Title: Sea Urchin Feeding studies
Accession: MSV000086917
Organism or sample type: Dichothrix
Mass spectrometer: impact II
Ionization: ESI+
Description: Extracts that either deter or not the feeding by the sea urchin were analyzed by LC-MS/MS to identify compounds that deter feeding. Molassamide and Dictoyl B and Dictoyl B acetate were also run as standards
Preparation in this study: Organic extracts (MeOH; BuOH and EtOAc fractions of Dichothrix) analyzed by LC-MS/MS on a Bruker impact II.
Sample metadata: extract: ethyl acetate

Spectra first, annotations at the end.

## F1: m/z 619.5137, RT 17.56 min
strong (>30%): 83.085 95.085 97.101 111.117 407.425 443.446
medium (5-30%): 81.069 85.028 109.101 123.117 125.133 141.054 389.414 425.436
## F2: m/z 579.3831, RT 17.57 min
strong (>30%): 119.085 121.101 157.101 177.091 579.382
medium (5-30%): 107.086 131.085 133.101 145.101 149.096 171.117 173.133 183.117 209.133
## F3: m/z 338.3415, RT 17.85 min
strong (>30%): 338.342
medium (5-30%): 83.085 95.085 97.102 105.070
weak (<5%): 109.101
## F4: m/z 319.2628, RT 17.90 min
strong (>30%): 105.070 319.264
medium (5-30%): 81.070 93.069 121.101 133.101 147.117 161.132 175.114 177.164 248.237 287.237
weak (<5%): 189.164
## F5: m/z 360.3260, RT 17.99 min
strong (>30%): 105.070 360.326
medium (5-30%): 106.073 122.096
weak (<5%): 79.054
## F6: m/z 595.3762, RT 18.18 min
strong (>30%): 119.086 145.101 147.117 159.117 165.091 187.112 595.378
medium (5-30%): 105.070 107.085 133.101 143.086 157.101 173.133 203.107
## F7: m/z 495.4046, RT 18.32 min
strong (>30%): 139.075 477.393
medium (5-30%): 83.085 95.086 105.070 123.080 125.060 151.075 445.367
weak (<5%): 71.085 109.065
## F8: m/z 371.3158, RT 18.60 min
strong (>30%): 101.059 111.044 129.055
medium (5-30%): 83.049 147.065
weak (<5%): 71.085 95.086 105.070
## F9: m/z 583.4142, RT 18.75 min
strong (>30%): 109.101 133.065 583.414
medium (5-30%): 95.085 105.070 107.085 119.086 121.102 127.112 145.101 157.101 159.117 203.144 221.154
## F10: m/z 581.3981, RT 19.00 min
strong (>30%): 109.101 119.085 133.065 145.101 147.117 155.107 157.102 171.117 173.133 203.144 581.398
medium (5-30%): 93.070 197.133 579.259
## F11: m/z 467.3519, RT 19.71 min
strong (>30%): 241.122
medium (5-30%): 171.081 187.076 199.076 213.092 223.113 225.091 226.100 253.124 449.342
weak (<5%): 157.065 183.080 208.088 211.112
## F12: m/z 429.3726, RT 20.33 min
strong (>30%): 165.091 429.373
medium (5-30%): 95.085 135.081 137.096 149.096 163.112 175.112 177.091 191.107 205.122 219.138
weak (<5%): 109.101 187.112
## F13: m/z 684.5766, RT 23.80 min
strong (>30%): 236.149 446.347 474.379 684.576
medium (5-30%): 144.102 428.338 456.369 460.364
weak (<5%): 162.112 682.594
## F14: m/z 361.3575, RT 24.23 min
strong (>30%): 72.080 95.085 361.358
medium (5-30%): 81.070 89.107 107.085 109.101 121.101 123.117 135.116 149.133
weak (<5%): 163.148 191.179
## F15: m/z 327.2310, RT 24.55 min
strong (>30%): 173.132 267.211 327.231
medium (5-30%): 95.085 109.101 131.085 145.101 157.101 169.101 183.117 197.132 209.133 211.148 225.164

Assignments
F1 (619.5137): C35H71O8+; most likely C35H70O8 as [M+H]+. No structure assigned. Confidence 0.95.
Fragment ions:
  81.069 C6H9+
  83.085 C6H11+
  85.028 C4H5O2+
  95.085 C7H11+
  97.101 C7H13+
  109.101 C8H13+
  111.117 C8H15+
  123.117 C9H15+
  125.133 C9H17+
  141.054 C7H9O3+
  407.425 C28H55O+
  425.436 C28H57O2+
  443.446 C28H59O3+
F2 (579.3831): Level 3: related to the [M+H]+ ion of Alloxanthin, CC(C#CC1=C(C)CC(O)CC1(C)C)=CC=CC(C)=CC=CC=C(C)C=CC=C(C)C#CC1=C(C)CC(O)CC1(C)C, with +O -H2 (+13.9793 Da). 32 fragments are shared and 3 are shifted. Formula C40H50O3, [M+H]+. The formula is firmer than the structure.
Fragment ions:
  107.086 C8H11+
  119.085 C9H11+
  121.101 C9H13+
  131.085 C10H11+
  133.101 C10H13+
  145.101 C11H13+
  157.101 C12H13+
  171.117 C13H15+
  183.117 C14H15+
  209.133 C16H17+
  579.382 precursor
F3 (338.3415): Ion formula C22H44NO+; adduct and structure open.
Fragment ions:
  83.085 C6H11+
  95.085 C7H11+
  97.102 C7H13+
  105.070 C8H9+
  109.101 C8H13+
  338.342 precursor
F4 (319.2628): Ion formula C21H35O2+; adduct and structure open. Confidence 1.00.
Fragment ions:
  81.070 C6H9+
  93.069 C7H9+
  105.070 C8H9+
  121.101 C9H13+
  133.101 C10H13+
  161.132 C12H17+
  177.164 C13H21+
  287.237 C20H31O+ loss of CH4O
  319.264 precursor
F5 (360.3260): Ion formula C24H42NO+; adduct and structure open. Likely class: Fatty Acyls.
Fragment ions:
  105.070 C8H9+
  122.096 C8H12N+
  360.326 precursor
F6 (595.3762): Ion formula C40H51O4+; adduct and structure open. Likely class: Prenol lipids. Confidence 0.97.
Fragment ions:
  105.070 C8H9+
  107.085 C8H11+
  119.086 C9H11+
  133.101 C10H13+
  143.086 C11H11+
  145.101 C11H13+
  147.117 C11H15+
  157.101 C12H13+
  159.117 C12H15+
  165.091 C10H13O2+
  173.133 C13H17+
  187.112 C13H15O+
  203.107 C13H15O2+
  595.378 precursor
F7 (495.4046): C30H55O5+; most likely C30H54O5 as [M+H]+. No structure assigned.
Fragment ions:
  83.085 C6H11+
  95.086 C7H11+
  105.070 C8H9+
  109.065 C7H9O+
  123.080 C8H11O+
  125.060 C7H9O2+
  139.075 C8H11O2+
  151.075 C9H11O2+
  445.367 C29H49O3+ loss of CH6O2
  477.393 C30H53O4+ loss of H2O
F8 (371.3158): [M+H]+ of Di(2-ethylhexyl) adipate (C22H42O4); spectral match. C(=O)(CCCCC(=O)OCC(CC)CCCC)OCC(CC)CCCC Isomers are not excluded.
Fragment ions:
  71.085 C5H11+
  83.049 C5H7O+
  101.059 C5H9O2+
  111.044 C6H7O2+
  129.055 C6H9O3+
  147.065 C6H11O4+
F9 (583.4142): C40H55O3+; most likely C40H54O3 as [M+H]+. No structure assigned.
Fragment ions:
  95.085 C7H11+
  105.070 C8H9+
  107.085 C8H11+
  109.101 C8H13+
  119.086 C9H11+
  121.102 C9H13+
  127.112 C8H15O+
  133.065 C9H9O+
  145.101 C11H13+
  157.101 C12H13+
  159.117 C12H15+
  221.154 C14H21O2+
  583.414 precursor
Chance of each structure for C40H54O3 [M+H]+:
  CC(C#CC1=C(C)CC(O)CC1(C)C)=CC=CC(C)=CC=CC=C(C)C=CC=C(C)C=CC(=O)C1(C)CC(O)CC1(C)C (in silico) 0.10
  CC(C=CC=C(C)C=CC1=C(C)C(=O)CCC1(C)C)=CC=CC=C(C)C=CC=C(C)C=CC1C(C)C(=O)C(O)CC1(C)C 0.06
  none of these 0.84
F10 (581.3981): C40H53O3+; most likely C40H52O3 as [M+H]+. No structure assigned. Likely class: Prenol lipids.
Fragment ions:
  93.070 C7H9+
  109.101 C8H13+
  119.085 C9H11+
  133.065 C9H9O+
  145.101 C11H13+
  147.117 C11H15+
  155.107 C9H15O2+
  157.102 C12H13+
  171.117 C13H15+
  173.133 C13H17+
  197.133 C15H17+
  581.398 precursor
Chance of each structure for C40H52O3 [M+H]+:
  Phoenicoxanthin, CC(C=CC=C(C)C=CC1=C(C)C(=O)CCC1(C)C)=CC=CC=C(C)C=CC=C(C)C=CC1=C(C)C(=O)C(O)CC1(C)C 0.15
  none of these 0.85
F11 (467.3519): Ion formula C31H47O3+; adduct and structure open. Confidence 0.97.
Fragment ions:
  171.081 C12H11O+
  183.080 C13H11O+
  187.076 C12H11O2+
  199.076 C13H11O2+
  225.091 C15H13O2+
  241.122 C16H17O2+
  449.342 C31H45O2+ loss of H2O
Chance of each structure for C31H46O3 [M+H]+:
  CC(=CCC1=C(C)C(=O)c2ccccc2C1=O)CC(O)CC(C)CCCC(C)CCCC(C)C 0.16
  Phytonadione epoxide, (E,2S,3R)-, CC(=CCC12OC1(C)C(=O)c1ccccc1C2=O)CCCC(C)CCCC(C)CCCC(C)C 0.14
  omega-hydroxyphylloquinone, CC(=CCC1=C(C)C(=O)c2ccccc2C1=O)CCCC(C)CCCC(C)CCCC(C)CO 0.11
  none of these 0.59
F12 (429.3726): Ion formula C29H49O2+; adduct and structure open.
Fragment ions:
  95.085 C7H11+
  109.101 C8H13+
  135.081 C9H11O+
  137.096 C9H13O+
  149.096 C10H13O+
  163.112 C11H15O+
  165.091 C10H13O2+
  175.112 C12H15O+
  177.091 C11H13O2+
  191.107 C12H15O2+
  205.122 C13H17O2+
  219.138 C14H19O2+
  429.373 precursor
Chance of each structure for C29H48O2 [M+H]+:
  Cc1c(C)c2c(c(C)c1O)CCC(C)(C=CCC(C)CCCC(C)CCCC(C)C)O2 0.26
  none of these 0.74
F13 (684.5766): Lipid: DGTS 30:0 (C40H77NO7, [M+H]+).
Fragment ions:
  144.102 C7H14NO2+
  162.112 C7H16NO3+
  236.149 C10H22NO5+
  428.338 C24H46NO5+
  446.347 C24H48NO6+
  456.369 C26H50NO5+
  460.364 C25H50NO6+
  474.379 C26H52NO6+
  684.576 precursor
F14 (361.3575): Ion formula C24H45N2+; adduct and structure open.
Fragment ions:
  72.080 C4H10N+
  81.070 C6H9+
  89.107 C4H13N2+
  95.085 C7H11+
  107.085 C8H11+
  109.101 C8H13+
  121.101 C9H13+
  123.117 C9H15+
  135.116 C10H15+
  149.133 C11H17+
  163.148 C12H19+
  191.179 C14H23+
  361.358 precursor
F15 (327.2310): Ion formula C22H31O2+; adduct and structure open. Confidence 1.00.
Fragment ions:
  95.085 C7H11+
  109.101 C8H13+
  131.085 C10H11+
  145.101 C11H13+
  157.101 C12H13+
  169.101 C13H13+
  173.132 C13H17+
  183.117 C14H15+
  197.132 C15H17+
  211.148 C16H19+
  225.164 C17H21+
  267.211 C20H27+ loss of C2H4O2
  327.231 precursor
